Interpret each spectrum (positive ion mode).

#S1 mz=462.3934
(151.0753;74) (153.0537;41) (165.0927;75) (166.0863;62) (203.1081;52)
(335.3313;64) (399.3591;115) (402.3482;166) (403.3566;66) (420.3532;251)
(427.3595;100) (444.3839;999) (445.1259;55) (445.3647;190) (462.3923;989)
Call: Composition C29H52NO3+; not identified further. (p = 0.94). It comes off at 246 s.
Peaks:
  151.0753 C9H11O2+
  166.0863 C9H12NO2+
  203.1081 C13H15O2+
  335.3313 C23H43O+
  402.3482 C27H46O2+•
  403.3566 C27H47O2+ loss of C2H5NO
  427.3595 C29H47O2+ loss of H2O + NH3
  444.3839 C29H50NO2+ loss of H2O
  462.3923 C29H52NO3+ (precursor)

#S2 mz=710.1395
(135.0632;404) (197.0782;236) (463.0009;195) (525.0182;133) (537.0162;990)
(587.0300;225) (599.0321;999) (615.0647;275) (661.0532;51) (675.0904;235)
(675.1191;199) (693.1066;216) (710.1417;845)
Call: Ion C26H23F3N9O12+; neutral C26H22F3N9O12, RDBE 19; structure open. It comes off at 254 s.
Peaks:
  615.0647 C23H13F2N8O11+ loss of C3H10FNO
  710.1417 C26H23F3N9O12+ (precursor)

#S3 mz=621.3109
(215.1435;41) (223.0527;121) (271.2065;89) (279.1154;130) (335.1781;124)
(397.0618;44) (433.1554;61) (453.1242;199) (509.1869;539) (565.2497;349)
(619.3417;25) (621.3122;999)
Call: C33H51O7P2+; most likely C33H50O7P2 as [M+H]+. No structure assigned. Class: Benzene and substituted derivatives. (p = 0.95). It comes off at 278 s.
Ranked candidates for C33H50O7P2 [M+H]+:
  CC(C)(C)c1ccc(OP2OCC3(CO2)COP(=O)(Oc2ccc(C(C)(C)C)cc2C(C)(C)C)OC3)c(C(C)(C)C)c1, p=0.30
  CC(C)(C)c1ccc(OP2(=O)OCC3(CO2)COP(=O)(c2ccc(C(C)(C)C)cc2C(C)(C)C)OC3)c(C(C)(C)C)c1 (in silico), p=0.04
  none of these, p=0.66
Peaks:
  215.1435 C15H19O+
  223.0527 C11H12O3P+
  271.2065 C19H27O+
  279.1154 C15H20O3P+
  335.1781 C19H28O3P+
  397.0618 C17H19O7P2+
  433.1554 C19H31O7P2+
  453.1242 C21H27O7P2+
  509.1869 C25H35O7P2+
  565.2497 C29H43O7P2+ loss of C4H8
  621.3122 C33H51O7P2+ (precursor)

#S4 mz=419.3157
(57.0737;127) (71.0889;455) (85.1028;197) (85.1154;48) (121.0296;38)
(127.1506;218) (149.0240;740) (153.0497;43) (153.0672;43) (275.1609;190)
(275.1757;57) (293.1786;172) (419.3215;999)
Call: C26H42O4, seen as [M+H]+. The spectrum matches Bis(3,5,5-trimethylhexyl) phthalate, CC(CCOC(=O)c1ccccc1C(=O)OCCC(C)CC(C)(C)C)CC(C)(C)C (MSI level 2). Isomers are not excluded. It comes off at 280 s.
Peaks:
  149.0240 C8H5O3+
  419.3215 C26H43O4+ (precursor)

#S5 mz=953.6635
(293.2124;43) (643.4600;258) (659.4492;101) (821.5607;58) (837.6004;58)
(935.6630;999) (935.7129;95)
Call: No annotation. It comes off at 312 s.

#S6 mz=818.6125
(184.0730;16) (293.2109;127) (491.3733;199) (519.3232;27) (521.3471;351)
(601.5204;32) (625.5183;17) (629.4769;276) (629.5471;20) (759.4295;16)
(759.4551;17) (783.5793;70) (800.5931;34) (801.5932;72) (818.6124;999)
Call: Unknown. It comes off at 340 s.

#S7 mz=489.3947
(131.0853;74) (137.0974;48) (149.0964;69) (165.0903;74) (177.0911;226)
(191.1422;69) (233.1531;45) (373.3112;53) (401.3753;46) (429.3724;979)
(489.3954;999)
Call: Composition C31H53O4+; not identified further. (p = 0.98). It comes off at 341 s.
Peaks:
  131.0853 C10H11+
  137.0974 C9H13O+
  149.0964 C10H13O+
  177.0911 C11H13O2+
  233.1531 C15H21O2+
  373.3112 C25H41O2+
  429.3724 C29H49O2+ loss of C2H4O2
  489.3954 C31H53O4+ (precursor)

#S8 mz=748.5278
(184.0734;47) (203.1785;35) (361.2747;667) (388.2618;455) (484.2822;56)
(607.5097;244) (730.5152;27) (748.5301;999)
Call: Composition C43H75NO7P+; not identified further. (p = 1.00). It comes off at 377 s.
Peaks:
  184.0734 C5H15NO4P+
  361.2747 C23H37O3+
  388.2618 C20H39NO4P+
  484.2822 C25H43NO6P+
  607.5097 C41H67O3+
  730.5152 C43H73NO6P+ loss of H2O
  748.5301 C43H75NO7P+ (precursor)

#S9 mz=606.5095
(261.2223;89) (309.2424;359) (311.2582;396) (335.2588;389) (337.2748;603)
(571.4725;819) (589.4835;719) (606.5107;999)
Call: Lipid: DG 34:4 (C37H64O5, [M+NH4]+). It comes off at 401 s.
Peaks:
  261.2223 C18H29O+
  309.2424 C19H33O3+
  311.2582 C19H35O3+
  335.2588 C21H35O3+
  337.2748 C21H37O3+
  571.4725 C37H63O4+ loss of H2O + NH3
  589.4835 C37H65O5+ loss of NH3
  606.5107 C37H68NO5+ (precursor)

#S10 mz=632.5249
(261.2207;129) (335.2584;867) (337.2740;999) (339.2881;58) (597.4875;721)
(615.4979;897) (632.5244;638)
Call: Fragments are those of a diacylglycerol. Mass fits DG 18:2_18:3, C39H66O5, as [M+NH4]+. It comes off at 412 s.
Peaks:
  261.2207 C18H29O+
  335.2584 C21H35O3+
  337.2740 C21H37O3+
  597.4875 C39H65O4+ loss of H2O + NH3
  615.4979 C39H67O5+ loss of NH3

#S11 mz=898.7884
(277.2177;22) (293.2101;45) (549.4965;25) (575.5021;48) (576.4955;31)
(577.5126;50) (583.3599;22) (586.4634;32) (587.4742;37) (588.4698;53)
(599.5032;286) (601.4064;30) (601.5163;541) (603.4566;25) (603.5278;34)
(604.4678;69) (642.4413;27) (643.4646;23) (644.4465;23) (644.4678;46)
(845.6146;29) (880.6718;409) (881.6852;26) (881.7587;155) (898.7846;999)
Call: Lipid: TG 54:5 (C57H100O6, [M+NH4]+). It comes off at 420 s.
Peaks:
  277.2177 C18H29O2+
  575.5021 C37H67O4+
  599.5032 C39H67O4+
  604.4678 C37H64O6+•
  881.7587 C57H101O6+ loss of NH3
  898.7846 C57H104NO6+ (precursor)

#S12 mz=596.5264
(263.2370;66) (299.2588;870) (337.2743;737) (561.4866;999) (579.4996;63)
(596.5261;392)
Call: [M+NH4]+ of DG 15:0_18:2, C36H66O5 (rule-based lipid annotation). It comes off at 429 s.
Peaks:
  263.2370 C18H31O+
  299.2588 C18H35O3+
  337.2743 C21H37O3+
  561.4866 C36H65O4+ loss of H2O + NH3
  579.4996 C36H67O5+ loss of NH3
  596.5261 C36H70NO5+ (precursor)

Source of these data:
Study organism: Homo sapiens/Rattus norvegicus
Method: QTOF positive mode
Project: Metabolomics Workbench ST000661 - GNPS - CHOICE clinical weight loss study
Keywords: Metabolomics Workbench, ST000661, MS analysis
